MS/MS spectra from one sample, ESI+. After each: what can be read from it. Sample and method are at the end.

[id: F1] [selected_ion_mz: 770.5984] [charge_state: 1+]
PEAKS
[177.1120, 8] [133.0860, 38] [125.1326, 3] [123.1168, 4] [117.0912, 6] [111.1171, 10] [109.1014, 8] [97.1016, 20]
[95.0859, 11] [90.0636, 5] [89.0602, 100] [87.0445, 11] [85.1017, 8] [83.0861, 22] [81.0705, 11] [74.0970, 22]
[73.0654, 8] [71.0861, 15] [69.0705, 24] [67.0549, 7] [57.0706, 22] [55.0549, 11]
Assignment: Ion formula C40H84NO12+; adduct and structure open. (p = 0.99). tR 634 s.
Assigned peaks: 55.0549: C4H7+ | 57.0706: C4H9+ | 67.0549: C5H7+ | 69.0705: C5H9+ | 71.0861: C5H11+ | 73.0654: C4H9O+ | 81.0705: C6H9+ | 83.0861: C6H11+ | 85.1017: C6H13+ | 87.0445: C4H7O2+ | 89.0602: C4H9O2+ | 95.0859: C7H11+ | 97.1016: C7H13+ | 109.1014: C8H13+ | 111.1171: C8H15+ | 117.0912: C6H13O2+ | 177.1120: C8H17O4+

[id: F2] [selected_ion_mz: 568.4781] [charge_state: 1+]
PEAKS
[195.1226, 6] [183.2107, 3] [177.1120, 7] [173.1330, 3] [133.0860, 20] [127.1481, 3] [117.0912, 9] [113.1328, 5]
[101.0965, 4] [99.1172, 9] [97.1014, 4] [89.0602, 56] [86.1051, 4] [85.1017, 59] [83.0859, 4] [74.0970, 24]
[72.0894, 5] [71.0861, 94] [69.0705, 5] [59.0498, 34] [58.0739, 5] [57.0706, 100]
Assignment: Ion formula C30H66NO8+; adduct and structure open. Likely class: Organooxygen compounds. (p = 0.99). tR 632 s.
Assigned peaks: 57.0706: C4H9+ | 59.0498: C3H7O+ | 69.0705: C5H9+ | 71.0861: C5H11+ | 83.0859: C6H11+ | 85.1017: C6H13+ | 97.1014: C7H13+ | 99.1172: C7H15+ | 101.0965: C6H13O+ | 113.1328: C8H17+ | 117.0912: C6H13O2+ | 195.1226: C8H19O5+

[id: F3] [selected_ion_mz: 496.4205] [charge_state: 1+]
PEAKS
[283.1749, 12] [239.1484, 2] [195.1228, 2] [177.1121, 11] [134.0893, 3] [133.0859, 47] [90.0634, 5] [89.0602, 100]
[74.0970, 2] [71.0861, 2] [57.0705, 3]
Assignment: Likely formula C26H54O7 ([M+NH4]+, ion C26H58NO7+). (p = 0.90). tR 606 s.
Structure candidates for C26H54O7 [M+NH4]+, most likely first: 3,6,9,12,15,18-Hexaoxadotriacontan-1-ol, CCCCCCCCCCCCCCOCCOCCOCCOCCOCCOCCO, p=0.30 | CCCCCCCCCCCCC(C)OCCOCCOCCOCCOCCOCCO (in silico), p=0.07 | something else, p=0.63
Assigned peaks: 283.1749: C12H27O7+

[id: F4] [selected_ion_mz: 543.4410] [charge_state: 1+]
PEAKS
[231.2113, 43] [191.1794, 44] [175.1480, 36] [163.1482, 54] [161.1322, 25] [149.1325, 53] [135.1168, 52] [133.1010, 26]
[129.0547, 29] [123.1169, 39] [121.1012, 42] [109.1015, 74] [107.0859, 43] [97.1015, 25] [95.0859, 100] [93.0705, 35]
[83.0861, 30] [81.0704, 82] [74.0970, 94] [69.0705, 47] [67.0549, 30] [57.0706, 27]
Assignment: Likely formula C35H60O5 ([M+H-H2O]+, ion C35H59O4+). (p = 0.90). tR 619 s.
Assigned peaks: 57.0706: C4H9+ | 67.0549: C5H7+ | 69.0705: C5H9+ | 81.0704: C6H9+ | 83.0861: C6H11+ | 93.0705: C7H9+ | 95.0859: C7H11+ | 97.1015: C7H13+ | 107.0859: C8H11+ | 109.1015: C8H13+ | 129.0547: C6H9O3+ | 149.1325: C11H17+ | 161.1322: C12H17+ | 163.1482: C12H19+ | 175.1480: C13H19+ | 191.1794: C14H23+ | 231.2113: C17H27+

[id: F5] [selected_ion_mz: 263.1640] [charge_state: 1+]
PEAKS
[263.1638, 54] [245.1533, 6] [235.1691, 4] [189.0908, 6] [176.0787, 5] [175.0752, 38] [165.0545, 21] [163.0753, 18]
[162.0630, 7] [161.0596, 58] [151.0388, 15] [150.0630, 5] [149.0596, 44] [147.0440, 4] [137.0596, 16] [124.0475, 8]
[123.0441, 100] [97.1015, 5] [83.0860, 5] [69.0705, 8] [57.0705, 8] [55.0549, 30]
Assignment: Ion formula C16H23O3+; adduct and structure open. (p = 1.00). tR 614 s.
Assigned peaks: 55.0549: C4H7+ | 57.0705: C4H9+ | 69.0705: C5H9+ (C11H14O3 lost) | 83.0860: C6H11+ (C10H12O3 lost) | 97.1015: C7H13+ (C9H10O3 lost) | 123.0441: C7H7O2+ (C9H16O lost) | 137.0596: C8H9O2+ (C8H14O lost) | 147.0440: C9H7O2+ (C7H16O lost) | 149.0596: C9H9O2+ (C7H14O lost) | 151.0388: C8H7O3+ (C8H16 lost) | 161.0596: C10H9O2+ (C6H14O lost) | 163.0753: C10H11O2+ (C6H12O lost) | 165.0545: C9H9O3+ (C7H14 lost) | 175.0752: C11H11O2+ (C5H12O lost) | 189.0908: C12H13O2+ (C4H10O lost) | 245.1533: C16H21O2+ (H2O lost) | 263.1638: C16H23O3+ (precursor)

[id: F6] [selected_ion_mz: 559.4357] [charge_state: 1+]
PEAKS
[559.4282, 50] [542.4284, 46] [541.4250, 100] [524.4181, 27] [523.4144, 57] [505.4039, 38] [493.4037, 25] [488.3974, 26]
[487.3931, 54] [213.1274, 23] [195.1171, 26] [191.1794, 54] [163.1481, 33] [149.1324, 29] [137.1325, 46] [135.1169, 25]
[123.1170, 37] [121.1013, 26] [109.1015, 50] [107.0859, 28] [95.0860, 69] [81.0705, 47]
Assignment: Ion formula C35H59O5+; adduct and structure open. (p = 1.00). tR 612 s.
Assigned peaks: 81.0705: C6H9+ | 95.0860: C7H11+ | 107.0859: C8H11+ | 109.1015: C8H13+ | 137.1325: C10H17+ | 149.1324: C11H17+ | 163.1481: C12H19+ | 191.1794: C14H23+ | 195.1171: C15H15+ | 213.1274: C15H17O+ | 487.3931: C35H51O+ (H8O4 lost) | 493.4037: C34H53O2+ (CH6O3 lost) | 505.4039: C35H53O2+ (3 H2O lost) | 523.4144: C35H55O3+ (2 H2O lost) | 541.4250: C35H57O4+ (H2O lost)

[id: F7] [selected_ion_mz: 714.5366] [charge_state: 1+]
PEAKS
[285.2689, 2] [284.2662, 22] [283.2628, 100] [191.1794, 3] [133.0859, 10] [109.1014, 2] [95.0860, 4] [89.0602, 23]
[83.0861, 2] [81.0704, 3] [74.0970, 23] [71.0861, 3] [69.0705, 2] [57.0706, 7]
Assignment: Ion formula C36H76NO12+; adduct and structure open. (p = 0.98). tR 617 s.
Assigned peaks: 57.0706: C4H9+ | 89.0602: C4H9O2+ | 283.2628: C18H35O2+

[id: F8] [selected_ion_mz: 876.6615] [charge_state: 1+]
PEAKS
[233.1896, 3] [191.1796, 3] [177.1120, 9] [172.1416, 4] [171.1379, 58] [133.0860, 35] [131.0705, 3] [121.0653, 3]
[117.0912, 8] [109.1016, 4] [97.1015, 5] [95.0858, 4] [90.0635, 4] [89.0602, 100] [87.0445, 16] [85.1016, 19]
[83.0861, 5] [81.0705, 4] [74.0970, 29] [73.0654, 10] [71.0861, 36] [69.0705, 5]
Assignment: Ion formula C44H94NO15+; adduct and structure open. (p = 0.92). tR 628 s.
Assigned peaks: 69.0705: C5H9+ | 71.0861: C5H11+ | 73.0654: C4H9O+ | 81.0705: C6H9+ | 83.0861: C6H11+ | 85.1016: C6H13+ | 87.0445: C4H7O2+ | 89.0602: C4H9O2+ | 95.0858: C7H11+ | 97.1015: C7H13+ | 109.1016: C8H13+ | 117.0912: C6H13O2+ | 171.1379: C10H19O2+ | 177.1120: C8H17O4+

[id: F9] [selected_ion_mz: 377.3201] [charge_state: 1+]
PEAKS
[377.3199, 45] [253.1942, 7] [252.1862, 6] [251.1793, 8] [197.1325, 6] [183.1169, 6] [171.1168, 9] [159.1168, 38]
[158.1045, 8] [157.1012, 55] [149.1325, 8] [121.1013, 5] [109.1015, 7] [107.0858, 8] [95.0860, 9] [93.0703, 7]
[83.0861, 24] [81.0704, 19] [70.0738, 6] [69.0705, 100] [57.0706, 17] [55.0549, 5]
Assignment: Ion formula C28H41+; adduct and structure open. (p = 0.99). tR 601 s.
Structure candidates for C28H44O2 [M+H-2H2O]+, most likely first: CC1=C(C=CC2=CCCC3(C)C2CCC3C(C)C=CC(C)C(C)C)CC(O)CC1O, p=0.06 | CC(C)C(C)C=CC(C)C1CCC2C3=C(CCC21C)C1(C)CCC(O)CC1(O)C=C3 (in silico), p=0.05 | something else, p=0.89
Assigned peaks: 55.0549: C4H7+ | 57.0706: C4H9+ | 69.0705: C5H9+ | 81.0704: C6H9+ | 83.0861: C6H11+ | 93.0703: C7H9+ | 95.0860: C7H11+ | 107.0858: C8H11+ | 109.1015: C8H13+ | 149.1325: C11H17+ | 157.1012: C12H13+ | 171.1168: C13H15+ | 183.1169: C14H15+ (C14H26 lost) | 197.1325: C15H17+ (C13H24 lost) | 251.1793: C19H23+ (C9H18 lost) | 377.3199: C28H41+ (precursor)

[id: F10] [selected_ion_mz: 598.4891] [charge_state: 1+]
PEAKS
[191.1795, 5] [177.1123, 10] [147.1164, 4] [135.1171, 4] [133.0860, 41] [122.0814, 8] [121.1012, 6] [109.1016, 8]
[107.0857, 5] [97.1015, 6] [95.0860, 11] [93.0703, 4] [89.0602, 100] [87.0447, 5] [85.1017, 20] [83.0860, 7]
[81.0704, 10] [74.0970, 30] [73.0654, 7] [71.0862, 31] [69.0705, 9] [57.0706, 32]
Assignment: Ion formula C31H68NO9+; adduct and structure open. (p = 1.00). tR 622 s.
Assigned peaks: 57.0706: C4H9+ | 69.0705: C5H9+ | 71.0862: C5H11+ | 73.0654: C4H9O+ | 81.0704: C6H9+ | 83.0860: C6H11+ | 85.1017: C6H13+ | 87.0447: C4H7O2+ | 93.0703: C7H9+ | 95.0860: C7H11+ | 97.1015: C7H13+ | 107.0857: C8H11+ | 109.1016: C8H13+ | 191.1795: C14H23+

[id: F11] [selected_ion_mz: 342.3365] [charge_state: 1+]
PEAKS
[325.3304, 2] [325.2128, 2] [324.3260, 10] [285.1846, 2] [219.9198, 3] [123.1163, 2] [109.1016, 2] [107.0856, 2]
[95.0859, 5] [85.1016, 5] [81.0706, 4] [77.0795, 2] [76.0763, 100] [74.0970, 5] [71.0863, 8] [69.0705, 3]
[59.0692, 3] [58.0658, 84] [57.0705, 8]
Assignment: Likely formula C21H43NO2 ([M+H]+, ion C21H44NO2+). (p = 0.97). tR 625 s.
Structure candidates for C21H43NO2 [M+H]+, most likely first: N-(2-hydroxypropyl)octadecanamide, CCCCCCCCCCCCCCCCCC(=O)NCC(C)O, p=0.48 | something else, p=0.52
Assigned peaks: 57.0705: C4H9+ | 58.0658: C3H8N+ | 71.0863: C5H11+ | 74.0970: C4H12N+ | 76.0763: C3H10NO+ | 85.1016: C6H13+ | 95.0859: C7H11+ | 324.3260: C21H42NO+ (H2O lost)

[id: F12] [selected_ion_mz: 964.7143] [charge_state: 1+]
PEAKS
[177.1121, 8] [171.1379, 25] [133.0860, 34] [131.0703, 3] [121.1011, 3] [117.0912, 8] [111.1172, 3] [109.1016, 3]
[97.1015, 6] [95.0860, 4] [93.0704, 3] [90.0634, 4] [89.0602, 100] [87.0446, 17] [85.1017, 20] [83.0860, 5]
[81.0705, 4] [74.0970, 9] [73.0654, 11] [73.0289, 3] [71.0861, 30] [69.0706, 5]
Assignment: Likely formula C48H98O17 ([M+NH4]+, ion C48H102NO17+). (p = 0.93). tR 625 s.
Structure candidates for C48H98O17 [M+NH4]+, most likely first: CCCCCCCCCCCCCCCCOCCOCCOCCOCCOCCOCCOCCOCCOCCOCCOCCOCCOCCOCCOCCOCCO, p=0.30 | something else, p=0.70
Assigned peaks: 69.0706: C5H9+ | 71.0861: C5H11+ | 73.0654: C4H9O+ | 83.0860: C6H11+ | 85.1017: C6H13+ | 87.0446: C4H7O2+ | 89.0602: C4H9O2+ | 97.1015: C7H13+ | 117.0912: C6H13O2+ | 171.1379: C10H19O2+ | 177.1121: C8H17O4+

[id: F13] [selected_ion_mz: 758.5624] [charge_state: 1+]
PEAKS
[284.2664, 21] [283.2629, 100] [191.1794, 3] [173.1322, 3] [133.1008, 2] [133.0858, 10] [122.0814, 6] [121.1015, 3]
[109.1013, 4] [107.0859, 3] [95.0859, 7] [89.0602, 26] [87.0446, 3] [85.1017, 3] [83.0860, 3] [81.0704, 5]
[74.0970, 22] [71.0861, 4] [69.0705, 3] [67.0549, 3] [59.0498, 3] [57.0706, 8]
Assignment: Ion formula C38H80NO13+; adduct and structure open. (p = 0.96). tR 616 s.
Assigned peaks: 57.0706: C4H9+ | 81.0704: C6H9+ | 89.0602: C4H9O2+ | 95.0859: C7H11+ | 283.2629: C18H35O2+

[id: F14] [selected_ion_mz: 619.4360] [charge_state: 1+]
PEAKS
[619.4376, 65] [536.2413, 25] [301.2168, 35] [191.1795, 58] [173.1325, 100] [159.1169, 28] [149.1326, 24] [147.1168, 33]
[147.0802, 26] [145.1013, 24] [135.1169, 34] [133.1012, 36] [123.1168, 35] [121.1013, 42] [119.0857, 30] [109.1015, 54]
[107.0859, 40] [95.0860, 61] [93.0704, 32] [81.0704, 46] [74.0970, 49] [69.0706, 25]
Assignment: Ion formula C40H59O5+; adduct and structure open. (p = 0.94). tR 610 s.
Assigned peaks: 69.0706: C5H9+ | 81.0704: C6H9+ | 93.0704: C7H9+ | 95.0860: C7H11+ | 107.0859: C8H11+ | 109.1015: C8H13+ | 119.0857: C9H11+ | 147.0802: C10H11O+ | 149.1326: C11H17+ | 173.1325: C13H17+ | 191.1795: C14H23+ | 301.2168: C20H29O2+ | 619.4376: C40H59O5+ (precursor)

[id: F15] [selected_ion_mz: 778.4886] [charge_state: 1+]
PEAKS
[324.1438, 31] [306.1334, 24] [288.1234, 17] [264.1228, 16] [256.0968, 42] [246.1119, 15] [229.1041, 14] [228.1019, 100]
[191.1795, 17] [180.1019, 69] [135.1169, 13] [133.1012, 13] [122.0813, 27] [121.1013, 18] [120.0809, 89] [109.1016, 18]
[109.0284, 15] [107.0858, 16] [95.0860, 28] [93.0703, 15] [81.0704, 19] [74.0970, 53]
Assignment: Ion formula C46H68NO9+; adduct and structure open. (p = 0.97). tR 602 s.
Assigned peaks: 74.0970: C4H12N+ | 81.0704: C6H9+ | 93.0703: C7H9+ | 95.0860: C7H11+ | 107.0858: C8H11+ | 109.0284: C6H5O2+ | 109.1016: C8H13+ | 120.0809: C8H10N+ | 122.0813: C4H12NO3+ | 180.1019: C10H14NO2+ | 191.1795: C14H23+ | 228.1019: C14H14NO2+ | 246.1119: C14H16NO3+ | 256.0968: C15H14NO3+ | 264.1228: C14H18NO4+ | 288.1234: C16H18NO4+ | 306.1334: C16H20NO5+ | 324.1438: C16H22NO6+

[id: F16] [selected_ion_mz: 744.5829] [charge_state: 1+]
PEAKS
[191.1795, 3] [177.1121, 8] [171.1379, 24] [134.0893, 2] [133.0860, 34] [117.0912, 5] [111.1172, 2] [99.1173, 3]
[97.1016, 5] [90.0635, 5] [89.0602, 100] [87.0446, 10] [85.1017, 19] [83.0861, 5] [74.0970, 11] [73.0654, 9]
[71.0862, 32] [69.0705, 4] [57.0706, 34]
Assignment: Likely formula C38H78O12 ([M+NH4]+, ion C38H82NO12+). Likely class: Organooxygen compounds. (p = 0.96). tR 631 s.
Structure candidates for C38H78O12 [M+NH4]+, most likely first: CCCCCCCCCCCCCCCCOCCOCCOCCOCCOCCOCCOCCOCCOCCOCCOCCO, p=0.44 | something else, p=0.56
Assigned peaks: 57.0706: C4H9+ | 69.0705: C5H9+ | 71.0862: C5H11+ | 73.0654: C4H9O+ | 83.0861: C6H11+ | 85.1017: C6H13+ | 87.0446: C4H7O2+ | 89.0602: C4H9O2+ | 97.1016: C7H13+ | 117.0912: C6H13O2+ | 171.1379: C10H19O2+ | 177.1121: C8H17O4+

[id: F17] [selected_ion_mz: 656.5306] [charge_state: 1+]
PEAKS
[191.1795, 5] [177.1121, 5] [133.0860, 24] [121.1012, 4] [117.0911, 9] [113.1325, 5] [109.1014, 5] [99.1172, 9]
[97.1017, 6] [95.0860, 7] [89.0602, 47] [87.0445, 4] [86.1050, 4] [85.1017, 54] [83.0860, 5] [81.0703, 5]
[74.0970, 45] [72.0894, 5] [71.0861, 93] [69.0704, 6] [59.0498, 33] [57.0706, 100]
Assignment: Ion formula C34H74NO10+; adduct and structure open. (p = 0.99). tR 630 s.
Assigned peaks: 57.0706: C4H9+ | 59.0498: C3H7O+ | 69.0704: C5H9+ | 71.0861: C5H11+ | 81.0703: C6H9+ | 83.0860: C6H11+ | 85.1017: C6H13+ | 87.0445: C4H7O2+ | 95.0860: C7H11+ | 97.1017: C7H13+ | 99.1172: C7H15+ | 109.1014: C8H13+ | 113.1325: C8H17+ | 117.0911: C6H13O2+ | 191.1795: C14H23+

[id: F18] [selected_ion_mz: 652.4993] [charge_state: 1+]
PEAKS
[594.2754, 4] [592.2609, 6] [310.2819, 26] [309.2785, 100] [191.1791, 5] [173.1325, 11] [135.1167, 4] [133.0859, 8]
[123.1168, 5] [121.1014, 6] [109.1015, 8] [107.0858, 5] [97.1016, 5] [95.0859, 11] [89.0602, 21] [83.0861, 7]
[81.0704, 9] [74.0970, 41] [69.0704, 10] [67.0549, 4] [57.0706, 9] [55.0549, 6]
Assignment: Ion formula C34H70NO10+; adduct and structure open. (p = 1.00). tR 623 s.
Assigned peaks: 55.0549: C4H7+ | 57.0706: C4H9+ | 67.0549: C5H7+ | 69.0704: C5H9+ | 81.0704: C6H9+ | 83.0861: C6H11+ | 95.0859: C7H11+ | 97.1016: C7H13+ | 107.0858: C8H11+ | 109.1015: C8H13+ | 173.1325: C13H17+ | 191.1791: C14H23+ | 309.2785: C20H37O2+

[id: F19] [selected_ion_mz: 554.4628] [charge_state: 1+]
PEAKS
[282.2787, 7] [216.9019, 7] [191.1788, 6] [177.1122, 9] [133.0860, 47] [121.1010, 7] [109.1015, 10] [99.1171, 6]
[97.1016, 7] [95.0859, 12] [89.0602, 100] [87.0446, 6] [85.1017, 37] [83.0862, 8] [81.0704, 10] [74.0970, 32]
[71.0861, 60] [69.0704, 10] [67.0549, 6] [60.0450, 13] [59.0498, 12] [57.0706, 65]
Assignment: Ion formula C29H64NO8+; adduct and structure open. (p = 1.00). tR 622 s.
Assigned peaks: 57.0706: C4H9+ | 59.0498: C3H7O+ | 67.0549: C5H7+ | 69.0704: C5H9+ | 71.0861: C5H11+ | 81.0704: C6H9+ | 83.0862: C6H11+ | 85.1017: C6H13+ | 87.0446: C4H7O2+ | 95.0859: C7H11+ | 97.1016: C7H13+ | 99.1171: C7H15+ | 109.1015: C8H13+ | 191.1788: C14H23+ | 282.2787: C18H36NO+

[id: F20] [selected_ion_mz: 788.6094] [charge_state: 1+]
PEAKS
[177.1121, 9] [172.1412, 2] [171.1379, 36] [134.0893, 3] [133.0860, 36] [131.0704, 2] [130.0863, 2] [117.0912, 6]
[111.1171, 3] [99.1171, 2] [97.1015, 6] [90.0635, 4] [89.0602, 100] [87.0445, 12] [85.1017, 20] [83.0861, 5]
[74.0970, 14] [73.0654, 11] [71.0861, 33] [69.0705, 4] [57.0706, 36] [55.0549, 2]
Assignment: Likely formula C40H82O13 ([M+NH4]+, ion C40H86NO13+). (p = 0.95). tR 630 s.
Structure candidates for C40H82O13 [M+NH4]+, most likely first: CCCCCCCCCCCCCCCCOCCOCCOCCOCCOCCOCCOCCOCCOCCOCCOCCOCCO, p=0.48 | CCCCCCCCCCCCC(CC)COCCOCCOCCOCCOCCOCCOCCOCCOCCOCCOCCOCCO, p=0.03 | something else, p=0.49
Assigned peaks: 57.0706: C4H9+ | 69.0705: C5H9+ | 71.0861: C5H11+ | 73.0654: C4H9O+ | 83.0861: C6H11+ | 85.1017: C6H13+ | 87.0445: C4H7O2+ | 89.0602: C4H9O2+ | 97.1015: C7H13+ | 117.0912: C6H13O2+ | 171.1379: C10H19O2+ | 177.1121: C8H17O4+

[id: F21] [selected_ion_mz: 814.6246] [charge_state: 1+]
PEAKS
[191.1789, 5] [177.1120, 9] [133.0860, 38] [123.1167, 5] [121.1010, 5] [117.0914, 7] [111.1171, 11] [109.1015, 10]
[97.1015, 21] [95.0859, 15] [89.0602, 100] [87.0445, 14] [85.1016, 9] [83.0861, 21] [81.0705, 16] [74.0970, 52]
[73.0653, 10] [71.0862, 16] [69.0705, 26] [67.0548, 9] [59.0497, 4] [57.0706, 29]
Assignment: Ion formula C42H88NO13+; adduct and structure open. (p = 0.97). tR 633 s.
Assigned peaks: 57.0706: C4H9+ | 59.0497: C3H7O+ | 67.0548: C5H7+ | 69.0705: C5H9+ | 71.0862: C5H11+ | 73.0653: C4H9O+ | 81.0705: C6H9+ | 83.0861: C6H11+ | 85.1016: C6H13+ | 87.0445: C4H7O2+ | 89.0602: C4H9O2+ | 95.0859: C7H11+ | 97.1015: C7H13+ | 109.1015: C8H13+ | 111.1171: C8H15+ | 117.0914: C6H13O2+ | 177.1120: C8H17O4+ | 191.1789: C14H23+

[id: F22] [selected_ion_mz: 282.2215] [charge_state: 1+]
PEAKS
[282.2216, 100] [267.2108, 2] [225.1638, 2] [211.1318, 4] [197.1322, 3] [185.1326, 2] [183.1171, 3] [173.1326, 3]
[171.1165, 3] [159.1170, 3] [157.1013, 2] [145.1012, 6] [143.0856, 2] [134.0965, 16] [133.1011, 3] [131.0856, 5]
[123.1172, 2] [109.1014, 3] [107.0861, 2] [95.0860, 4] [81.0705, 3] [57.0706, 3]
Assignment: Ion formula C20H28N+; adduct and structure open. (p = 0.90). tR 617 s.
Assigned peaks: 57.0706: C4H9+ | 81.0705: C6H9+ | 95.0860: C7H11+ (C13H17N lost) | 107.0861: C8H11+ (C12H17N lost) | 109.1014: C8H13+ (C12H15N lost) | 131.0856: C10H11+ (C10H17N lost) | 134.0965: C9H12N+ (C11H16 lost) | 143.0856: C11H11+ (C9H17N lost) | 157.1013: C12H13+ (C8H15N lost) | 171.1165: C13H15+ (C7H13N lost) | 173.1326: C13H17+ (C7H11N lost) | 183.1171: C14H15+ (C6H13N lost) | 185.1326: C14H17+ (C6H11N lost) | 197.1322: C15H17+ (C5H11N lost) | 225.1638: C17H21+ (C3H7N lost) | 282.2216: C20H28N+ (precursor)

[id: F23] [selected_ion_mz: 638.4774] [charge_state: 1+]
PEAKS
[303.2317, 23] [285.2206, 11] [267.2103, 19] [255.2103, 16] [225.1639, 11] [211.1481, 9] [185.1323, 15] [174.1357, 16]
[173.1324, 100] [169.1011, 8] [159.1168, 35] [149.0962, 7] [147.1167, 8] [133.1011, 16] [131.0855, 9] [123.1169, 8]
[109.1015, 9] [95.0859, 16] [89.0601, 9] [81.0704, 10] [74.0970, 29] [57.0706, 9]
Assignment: Ion formula C40H64NO5+; adduct and structure open. (p = 1.00). tR 633 s.
Assigned peaks: 57.0706: C4H9+ | 81.0704: C6H9+ | 95.0859: C7H11+ | 109.1015: C8H13+ | 131.0855: C10H11+ | 149.0962: C10H13O+ | 169.1011: C13H13+ | 173.1324: C13H17+ | 185.1323: C14H17+ | 211.1481: C16H19+ | 225.1639: C17H21+ | 255.2103: C19H27+ | 267.2103: C20H27+ | 303.2317: C20H31O2+

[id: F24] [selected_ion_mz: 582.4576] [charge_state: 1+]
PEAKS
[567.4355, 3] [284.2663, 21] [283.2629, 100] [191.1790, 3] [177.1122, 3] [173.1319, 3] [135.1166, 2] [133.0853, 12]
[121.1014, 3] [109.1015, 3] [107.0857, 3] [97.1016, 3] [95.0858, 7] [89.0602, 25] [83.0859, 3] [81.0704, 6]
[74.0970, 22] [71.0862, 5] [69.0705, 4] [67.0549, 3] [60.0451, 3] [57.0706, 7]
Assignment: Ion formula C30H64NO9+; adduct and structure open. (p = 0.98). tR 622 s.
Assigned peaks: 57.0706: C4H9+ | 69.0705: C5H9+ | 71.0862: C5H11+ | 81.0704: C6H9+ | 89.0602: C4H9O2+ | 95.0858: C7H11+ | 283.2629: C18H35O2+

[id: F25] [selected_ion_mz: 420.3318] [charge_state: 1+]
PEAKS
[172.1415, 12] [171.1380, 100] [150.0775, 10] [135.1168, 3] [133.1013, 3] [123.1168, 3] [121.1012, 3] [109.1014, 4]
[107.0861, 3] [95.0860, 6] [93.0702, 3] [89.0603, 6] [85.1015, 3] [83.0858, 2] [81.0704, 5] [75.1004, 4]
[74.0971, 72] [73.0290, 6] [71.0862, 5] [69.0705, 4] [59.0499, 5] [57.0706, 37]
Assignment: Ion formula C22H46NO6+; adduct and structure open. (p = 0.99). tR 612 s.
Assigned peaks: 57.0706: C4H9+ | 59.0499: C3H7O+ | 71.0862: C5H11+ | 73.0290: C3H5O2+ | 81.0704: C6H9+ | 95.0860: C7H11+ | 109.1014: C8H13+ | 171.1380: C10H19O2+

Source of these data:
Source given for the study: environmental samples
Instrument: Q Exactive HF
Preparation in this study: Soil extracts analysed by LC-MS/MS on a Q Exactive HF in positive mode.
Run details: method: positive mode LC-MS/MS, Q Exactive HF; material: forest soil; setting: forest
Project: Tuebingen Forest Soil Meta-Metabolome
Keywords: Soil, Meta-Metabolome
